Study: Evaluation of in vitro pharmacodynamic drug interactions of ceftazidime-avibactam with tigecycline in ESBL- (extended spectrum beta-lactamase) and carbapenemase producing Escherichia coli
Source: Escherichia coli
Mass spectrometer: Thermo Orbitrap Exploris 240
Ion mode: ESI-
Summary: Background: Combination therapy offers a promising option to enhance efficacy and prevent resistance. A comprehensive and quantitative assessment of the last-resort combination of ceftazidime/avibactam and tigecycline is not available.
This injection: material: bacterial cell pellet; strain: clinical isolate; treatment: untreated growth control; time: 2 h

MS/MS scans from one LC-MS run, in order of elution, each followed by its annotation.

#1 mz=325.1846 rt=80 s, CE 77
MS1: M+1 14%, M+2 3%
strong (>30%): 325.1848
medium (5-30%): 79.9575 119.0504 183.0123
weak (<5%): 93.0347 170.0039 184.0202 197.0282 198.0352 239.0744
C18H29O3S-; most likely C18H30O3S as [M-H]-. No structure assigned. Confidence 0.99.
Possible structures for C18H30O3S [M-H]- (probability): 4-dodecan-3-ylbenzenesulfonic acid, CCCCCCCCCC(CC)c1ccc(S(=O)(=O)O)cc1 (0.14); 2-dodecan-3-ylbenzenesulfonic acid, CCCCCCCCCC(CC)c1ccccc1S(=O)(=O)O (0.05); 4-dodecan-2-ylbenzenesulfonic acid, CCCCCCCCCCC(C)c1ccc(S(=O)(=O)O)cc1 (0.05); not listed (0.76)
Peak formulas, by exact mass: 93.0347 C6H5O-; 119.0504 C8H7O-; 183.0123 C8H7O3S- loss of C10H22; 184.0202 C8H8O3S-•; 197.0282 C9H9O3S- loss of C9H20; 325.1848 precursor

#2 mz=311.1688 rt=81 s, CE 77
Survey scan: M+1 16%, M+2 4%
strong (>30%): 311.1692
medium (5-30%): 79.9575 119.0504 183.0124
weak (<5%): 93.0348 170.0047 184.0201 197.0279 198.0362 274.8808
C17H27O3S-; most likely C17H28O3S as [M-H]-. No structure assigned. Confidence 1.00.
Possible structures for C17H28O3S [M-H]- (probability): 4-undecan-3-ylbenzenesulfonic acid, CCCCCCCCC(CC)c1ccc(S(=O)(=O)O)cc1 (0.14); 4-undecan-2-ylbenzenesulfonic acid, CCCCCCCCCC(C)c1ccc(S(=O)(=O)O)cc1 (0.08); not listed (0.78)
Peak formulas, by exact mass: 93.0348 C6H5O-; 119.0504 C8H7O- loss of C9H20O2S; 183.0124 C8H7O3S- loss of C9H20; 184.0201 C8H8O3S-•; 197.0279 C9H9O3S- loss of C8H18; 311.1692 precursor

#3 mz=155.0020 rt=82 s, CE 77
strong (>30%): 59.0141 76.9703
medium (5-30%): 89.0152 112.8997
The ion is C3H7O5S-. Confidence 0.92.
Possible structures for C3H8O5S [M-H]- (probability): methyl 2,2-dihydroxyethanesulfonate, COS(=O)(=O)CC(O)O (0.21); methyl 1,2-dihydroxyethanesulfonate, COS(=O)(=O)C(O)CO (0.04); 2-hydroxypropan-2-yl hydrogen sulfate, CC(C)(O)OS(=O)(=O)O (0.04); not listed (0.71)
Peak formulas, by exact mass: 59.0141 C2H3O2- loss of CH4O3S; 76.9703 CHO2S- loss of C2H6O3

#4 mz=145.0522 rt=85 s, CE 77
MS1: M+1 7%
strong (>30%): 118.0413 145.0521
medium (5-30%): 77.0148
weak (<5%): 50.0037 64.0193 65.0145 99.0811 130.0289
C7H5N4-; most likely C7H6N4 as [M-H]-. No structure assigned. Confidence 0.99.
Peak formulas, by exact mass: 64.0193 C4H2N- loss of C3H3N3; 65.0145 C3HN2- loss of C4H4N2; 77.0148 C4HN2- loss of C3H4N2; 118.0413 C6H4N3- loss of HCN; 145.0521 precursor

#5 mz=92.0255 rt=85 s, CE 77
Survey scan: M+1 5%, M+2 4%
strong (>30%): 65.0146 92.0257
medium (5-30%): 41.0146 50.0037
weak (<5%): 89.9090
C4H2N3-; most likely C4H3N3 as [M-H]-. No structure assigned. Confidence 0.99.
Peak formulas, by exact mass: 50.0037 C3N- loss of CH2N2; 65.0146 C3HN2- loss of HCN; 92.0257 precursor

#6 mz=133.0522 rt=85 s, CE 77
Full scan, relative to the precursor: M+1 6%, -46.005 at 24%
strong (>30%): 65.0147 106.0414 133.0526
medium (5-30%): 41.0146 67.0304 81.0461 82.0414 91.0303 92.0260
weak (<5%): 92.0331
The ion is C6H5N4-. Confidence 1.00.
Peak formulas, by exact mass: 65.0147 C3HN2- loss of C3H4N2; 67.0304 C3H3N2- loss of C3H2N2; 91.0303 C5H3N2- loss of CH2N2; 92.0260 C4H2N3- loss of C2H3N; 106.0414 C5H4N3- loss of HCN; 133.0526 precursor

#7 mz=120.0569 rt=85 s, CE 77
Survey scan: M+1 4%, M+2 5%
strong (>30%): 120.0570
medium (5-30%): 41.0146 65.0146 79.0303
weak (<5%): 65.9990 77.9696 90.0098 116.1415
C6H6N3-; most likely C6H7N3 as [M-H]-. No structure assigned. Confidence 0.96.
Possible structures for C6H7N3 [M-H]- (probability): 2,5-dimethyl-1H-imidazole-4-carbonitrile, Cc1nc(C#N)c(C)[nH]1 (0.07); 3,5-dimethyl-1H-pyrazole-4-carbonitrile, Cc1n[nH]c(C)c1C#N (0.06); not listed (0.87)
Peak formulas, by exact mass: 65.0146 C3HN2- loss of C3H5N; 79.0303 C4H3N2- loss of C2H3N; 90.0098 C4N3- loss of C2H6; 120.0570 precursor

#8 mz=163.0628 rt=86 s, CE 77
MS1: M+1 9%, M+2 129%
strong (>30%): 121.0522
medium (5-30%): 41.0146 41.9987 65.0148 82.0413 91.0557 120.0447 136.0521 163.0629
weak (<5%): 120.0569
C7H7N4O-; most likely C7H8N4O as [M-H]-. No structure assigned. Confidence 0.97.
Possible structures for C7H8N4O [M-H]- (probability): 2,5-dimethyl-1H-[1,2,4]triazolo[1,5-a]pyrimidin-7-one, Cc1cc(=O)n2[nH]c(C)nc2n1 (0.14); 2-amino-5-methyl-6H-pyrazolo[1,5-a]pyrimidin-7-one, CC1=Nc2cc(N)nn2C(=O)C1 (0.03); not listed (0.83)
Peak formulas, by exact mass: 41.9987 CNO- loss of C6H7N3; 65.0148 C3HN2- loss of C4H6N2O; 82.0413 C3H4N3- loss of C4H3NO; 120.0569 C6H6N3- loss of HNCO; 121.0522 C5H5N4- loss of C2H2O; 136.0521 C6H6N3O- loss of HCN; 163.0629 precursor

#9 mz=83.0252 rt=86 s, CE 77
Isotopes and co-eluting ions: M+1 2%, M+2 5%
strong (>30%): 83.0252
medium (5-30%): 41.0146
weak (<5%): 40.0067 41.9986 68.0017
C3H3N2O-; most likely C3H4N2O as [M-H]-. No structure assigned. Confidence 0.99.
Possible structures for C3H4N2O [M-H]- (probability): N-cyanoacetamide, CC(=O)NC#N (0.43); not listed (0.57)
Peak formulas, by exact mass: 41.9986 CNO- loss of C2H3N; 68.0017 C2N2O-•; 83.0252 precursor

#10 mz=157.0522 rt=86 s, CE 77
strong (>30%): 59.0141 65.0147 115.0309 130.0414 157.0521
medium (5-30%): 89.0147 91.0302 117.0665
C8H5N4-; most likely C8H6N4 as [M-H]-. No structure assigned. Confidence 0.91.
Possible structures for C8H6N4 [M-H]- (probability): [3-(cyanoamino)phenyl]cyanamide, N#CNc1cccc(NC#N)c1 (0.05); [2-(cyanoamino)phenyl]cyanamide, N#CNc1ccccc1NC#N (0.05); quinoxaline-2,3-diimine, N=C1N=c2ccccc2=NC1=N (0.05); [4-(cyanoamino)phenyl]cyanamide, N#CNc1ccc(NC#N)cc1 (0.04); not listed (0.81)
Peak formulas, by exact mass: 65.0147 C3HN2- loss of C5H4N2; 91.0302 C5H3N2- loss of C3H2N2; 130.0414 C7H4N3- loss of HCN; 157.0521 precursor

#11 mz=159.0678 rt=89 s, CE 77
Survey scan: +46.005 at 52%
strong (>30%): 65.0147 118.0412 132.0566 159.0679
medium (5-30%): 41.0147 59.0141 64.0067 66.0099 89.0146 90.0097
The ion is C8H7N4-. Confidence 1.00.
Peak formulas, by exact mass: 64.0067 C3N2-•; 65.0147 C3HN2- loss of C5H6N2; 90.0097 C4N3- loss of C4H7N; 118.0412 C6H4N3- loss of C2H3N; 132.0566 C7H6N3- loss of HCN; 159.0679 precursor

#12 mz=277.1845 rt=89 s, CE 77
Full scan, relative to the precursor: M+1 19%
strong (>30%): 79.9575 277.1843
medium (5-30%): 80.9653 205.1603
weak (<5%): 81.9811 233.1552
C14H29O3S-; most likely C14H30O3S as [M-H]-. No structure assigned. Confidence 0.98.
Possible structures for C14H30O3S [M-H]- (probability): tetradecane-1-sulfonic acid, CCCCCCCCCCCCCCS(=O)(=O)O (0.46); tetradecane-6-sulfonic acid, CCCCCCCCC(CCCCC)S(=O)(=O)O (0.03); tetradecane-5-sulfonic acid, CCCCCCCCCC(CCCC)S(=O)(=O)O (0.03); not listed (0.48)
Peak formulas, by exact mass: 80.9653 HO3S- loss of C14H28; 205.1603 C14H21O- loss of H8O2S; 277.1843 precursor

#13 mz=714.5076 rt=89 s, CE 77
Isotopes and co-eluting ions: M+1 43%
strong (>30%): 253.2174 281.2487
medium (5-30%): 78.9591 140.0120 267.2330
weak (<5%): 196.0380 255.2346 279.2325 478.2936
phosphatidylethanolamine; PE 34:2; C39H74NO8P; [M-H]-. Only the total of carbons and double bonds is known.
Peak formulas, by exact mass: 78.9591 O3P-; 140.0120 C2H7NO4P-; 253.2174 C16H29O2-; 267.2330 C17H31O2-; 281.2487 C18H33O2-

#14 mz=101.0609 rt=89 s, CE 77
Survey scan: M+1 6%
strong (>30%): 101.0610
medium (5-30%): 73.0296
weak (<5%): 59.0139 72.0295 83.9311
C5H9O2-; most likely C5H10O2 as [M-H]-. No structure assigned. Confidence 0.97.
Possible structures for C5H10O2 [M-H]- (probability): Pivalic acid, CC(C)(C)C(=O)O (0.17); Ethyl propionate, CCOC(=O)CC (0.14); 2-methylbutanoate, CCC(C)C(=O)O (0.14); 2-methylcyclobutane-1,1-diol, CC1CCC1(O)O (0.12); not listed (0.43)
Peak formulas, by exact mass: 59.0139 C2H3O2- loss of C3H6; 73.0296 C3H5O2- loss of C2H4; 101.0610 precursor

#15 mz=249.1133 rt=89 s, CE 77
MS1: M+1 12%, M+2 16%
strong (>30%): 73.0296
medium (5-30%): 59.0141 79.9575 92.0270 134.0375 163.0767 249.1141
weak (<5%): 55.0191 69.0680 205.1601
C14H17O4-; most likely C14H18O4 as [M-H]-. No structure assigned. Confidence 0.98.
Possible structures for C14H18O4 [M-H]- (probability): CCOc1ccc(C(=O)CCC(C)C(=O)O)cc1 (in silico) (0.13); not listed (0.87)
Peak formulas, by exact mass: 55.0191 C3H3O- loss of C11H14O3; 59.0141 C2H3O2- loss of C12H14O2; 73.0296 C3H5O2- loss of C11H12O2; 134.0375 C8H6O2-•; 163.0767 C10H11O2- loss of C4H6O2; 249.1141 precursor

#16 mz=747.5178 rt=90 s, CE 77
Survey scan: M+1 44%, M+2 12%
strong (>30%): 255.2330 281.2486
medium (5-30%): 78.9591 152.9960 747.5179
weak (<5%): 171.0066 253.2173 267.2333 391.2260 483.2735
phosphatidylglycerol (or its isomer BMP); PG 16:0_18:1; C40H77O10P; [M-H]-. Double-bond positions are not determined.
Peak formulas, by exact mass: 78.9591 O3P-; 152.9960 C3H6O5P-; 255.2330 C16H31O2-; 281.2486 C18H33O2-; 747.5179 precursor

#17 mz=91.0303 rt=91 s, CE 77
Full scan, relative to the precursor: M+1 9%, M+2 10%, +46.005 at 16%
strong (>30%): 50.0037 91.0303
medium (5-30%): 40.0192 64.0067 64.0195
The ion is C5H3N2-. Confidence 1.00.
Peak formulas, by exact mass: 50.0037 C3N- loss of C2H3N; 64.0067 C3N2-•; 64.0195 C4H2N- loss of HCN; 91.0303 precursor

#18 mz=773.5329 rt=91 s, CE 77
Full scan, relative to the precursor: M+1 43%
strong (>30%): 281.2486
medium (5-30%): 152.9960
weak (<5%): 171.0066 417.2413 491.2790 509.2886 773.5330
phosphatidylglycerol (or its isomer BMP); PG 18:1_18:1; C42H79O10P; [M-H]-. Double-bond positions are not determined.
Peak formulas, by exact mass: 152.9960 C3H6O5P-; 281.2486 C18H33O2-; 773.5330 precursor

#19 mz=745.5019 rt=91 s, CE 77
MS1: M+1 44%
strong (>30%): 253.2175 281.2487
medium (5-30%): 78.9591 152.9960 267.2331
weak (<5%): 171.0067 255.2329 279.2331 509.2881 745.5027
Fragments are those of a phosphatidylglycerol (or its isomer BMP). Mass fits PG 16:1_18:1, C40H75O10P, as [M-H]-.
Peak formulas, by exact mass: 78.9591 O3P-; 152.9960 C3H6O5P-; 253.2175 C16H29O2-; 267.2331 C17H31O2-; 281.2487 C18H33O2-; 745.5027 precursor

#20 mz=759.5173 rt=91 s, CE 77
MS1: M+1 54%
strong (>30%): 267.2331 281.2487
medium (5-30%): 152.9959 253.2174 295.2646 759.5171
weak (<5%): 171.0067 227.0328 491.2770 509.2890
Lipid: PG 17:1_18:1 (C41H77O10P, [M-H]-).
Peak formulas, by exact mass: 152.9959 C3H6O5P-; 171.0067 C3H8O6P-; 253.2174 C16H29O2-; 267.2331 C17H31O2-; 281.2487 C18H33O2-; 295.2646 C19H35O2-; 759.5171 precursor

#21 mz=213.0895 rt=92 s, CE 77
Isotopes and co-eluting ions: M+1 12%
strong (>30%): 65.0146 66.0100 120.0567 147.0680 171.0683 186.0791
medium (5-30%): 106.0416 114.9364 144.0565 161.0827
C10H9N6-; most likely C10H10N6 as [M-H]-. No structure assigned. Confidence 0.93.
Peak formulas, by exact mass: 65.0146 C3HN2- loss of C7H8N4; 106.0416 C5H4N3- loss of C5H5N3; 120.0567 C6H6N3- loss of C4H3N3; 144.0565 C8H6N3- loss of C2H3N3; 147.0680 C7H7N4- loss of C3H2N2; 171.0683 C9H7N4- loss of CH2N2; 186.0791 C9H8N5- loss of HCN

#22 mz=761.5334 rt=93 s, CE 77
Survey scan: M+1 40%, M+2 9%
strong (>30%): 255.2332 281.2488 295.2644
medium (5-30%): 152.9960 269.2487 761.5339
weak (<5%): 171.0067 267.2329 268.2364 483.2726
Lipid: PG 35:1 (C41H79O10P, [M-H]-).
Peak formulas, by exact mass: 152.9960 C3H6O5P-; 171.0067 C3H8O6P-; 255.2332 C16H31O2-; 267.2329 C17H31O2-; 269.2487 C17H33O2-; 281.2488 C18H33O2-; 295.2644 C19H35O2-; 761.5339 precursor

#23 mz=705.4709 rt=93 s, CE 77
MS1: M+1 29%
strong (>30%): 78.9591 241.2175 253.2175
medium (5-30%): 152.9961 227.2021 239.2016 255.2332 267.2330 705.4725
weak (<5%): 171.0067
Head-group and chain ions give phosphatidylglycerol (or its isomer BMP): PG 15:0_16:1, C37H71O10P, [M-H]-. Double-bond positions are not determined.
Peak formulas, by exact mass: 78.9591 O3P-; 152.9961 C3H6O5P-; 171.0067 C3H8O6P-; 227.2021 C14H27O2-; 239.2016 C15H27O2-; 241.2175 C15H29O2-; 253.2175 C16H29O2-; 255.2332 C16H31O2-; 267.2330 C17H31O2-; 705.4725 precursor

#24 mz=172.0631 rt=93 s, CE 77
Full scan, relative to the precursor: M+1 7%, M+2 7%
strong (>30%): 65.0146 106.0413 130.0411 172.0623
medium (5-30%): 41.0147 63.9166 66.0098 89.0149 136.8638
C8H6N5-; most likely C8H7N5 as [M-H]-. No structure assigned. Confidence 0.96.
Possible structures for C8H7N5 [M-H]- (probability): 2,6-diamino-4-methylpyridine-3,5-dicarbonitrile, Cc1c(C#N)c(N)nc(N)c1C#N (0.19); not listed (0.81)
Peak formulas, by exact mass: 65.0146 C3HN2- loss of C5H5N3; 106.0413 C5H4N3- loss of C3H2N2; 130.0411 C7H4N3- loss of CH2N2; 172.0623 precursor

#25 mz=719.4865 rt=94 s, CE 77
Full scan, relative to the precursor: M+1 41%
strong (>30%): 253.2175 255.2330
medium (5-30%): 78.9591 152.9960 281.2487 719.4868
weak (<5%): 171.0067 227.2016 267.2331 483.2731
Lipid: PG 16:0_16:1 (C38H73O10P, [M-H]-). Double-bond positions are not determined.
Peak formulas, by exact mass: 78.9591 O3P-; 152.9960 C3H6O5P-; 253.2175 C16H29O2-; 255.2330 C16H31O2-; 281.2487 C18H33O2-; 719.4868 precursor

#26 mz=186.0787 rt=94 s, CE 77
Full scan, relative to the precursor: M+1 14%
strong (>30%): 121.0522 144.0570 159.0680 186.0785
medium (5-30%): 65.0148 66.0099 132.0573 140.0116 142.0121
The ion is C9H8N5-. Confidence 0.99.
Peak formulas, by exact mass: 65.0148 C3HN2- loss of C6H7N3; 121.0522 C5H5N4- loss of C4H3N; 132.0573 C7H6N3- loss of C2H2N2; 144.0570 C8H6N3- loss of CH2N2; 159.0680 C8H7N4- loss of HCN; 186.0785 precursor

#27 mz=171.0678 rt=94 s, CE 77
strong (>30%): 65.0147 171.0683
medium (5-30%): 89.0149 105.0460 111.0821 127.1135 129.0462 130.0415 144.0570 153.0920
C9H7N4-; most likely C9H8N4 as [M-H]-. No structure assigned. Confidence 0.97.
Possible structures for C9H8N4 [M-H]- (probability): 2-amino-4,6-dimethylpyridine-3,5-dicarbonitrile, Cc1nc(N)c(C#N)c(C)c1C#N (0.28); 3,3-bis(cyanomethyl)pentanedinitrile, N#CCC(CC#N)(CC#N)CC#N (0.03); not listed (0.69)
Peak formulas, by exact mass: 65.0147 C3HN2- loss of C6H6N2; 105.0460 C6H5N2- loss of C3H2N2; 129.0462 C8H5N2- loss of CH2N2; 130.0415 C7H4N3- loss of C2H3N; 144.0570 C8H6N3- loss of HCN; 171.0683 precursor

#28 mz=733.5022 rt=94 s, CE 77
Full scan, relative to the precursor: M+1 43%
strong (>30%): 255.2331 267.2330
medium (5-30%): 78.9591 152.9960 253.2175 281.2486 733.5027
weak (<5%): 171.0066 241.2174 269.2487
Level 3: PG 16:0_17:1 | C39H75O10P | [M-H]-. Chain lengths come from the fragments; sn-positions and double-bond positions are open.
Peak formulas, by exact mass: 78.9591 O3P-; 152.9960 C3H6O5P-; 253.2175 C16H29O2-; 255.2331 C16H31O2-; 267.2330 C17H31O2-; 269.2487 C17H33O2-; 281.2486 C18H33O2-; 733.5027 precursor

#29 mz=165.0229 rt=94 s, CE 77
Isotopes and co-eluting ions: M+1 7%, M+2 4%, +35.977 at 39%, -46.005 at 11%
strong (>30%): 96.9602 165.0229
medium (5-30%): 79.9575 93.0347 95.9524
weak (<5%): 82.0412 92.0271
The ion is C5H9O4S-. Likely class: Organic sulfuric acids and derivatives. Confidence 1.00.
Peak formulas, by exact mass: 96.9602 HO4S- loss of C5H8; 165.0229 precursor

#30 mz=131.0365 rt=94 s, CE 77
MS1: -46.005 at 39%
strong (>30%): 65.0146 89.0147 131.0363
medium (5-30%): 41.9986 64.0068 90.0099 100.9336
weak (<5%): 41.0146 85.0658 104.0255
The ion is C6H3N4-. Confidence 1.00.
Peak formulas, by exact mass: 64.0068 C3N2-•; 65.0146 C3HN2- loss of C3H2N2; 90.0099 C4N3- loss of C2H3N; 131.0363 precursor
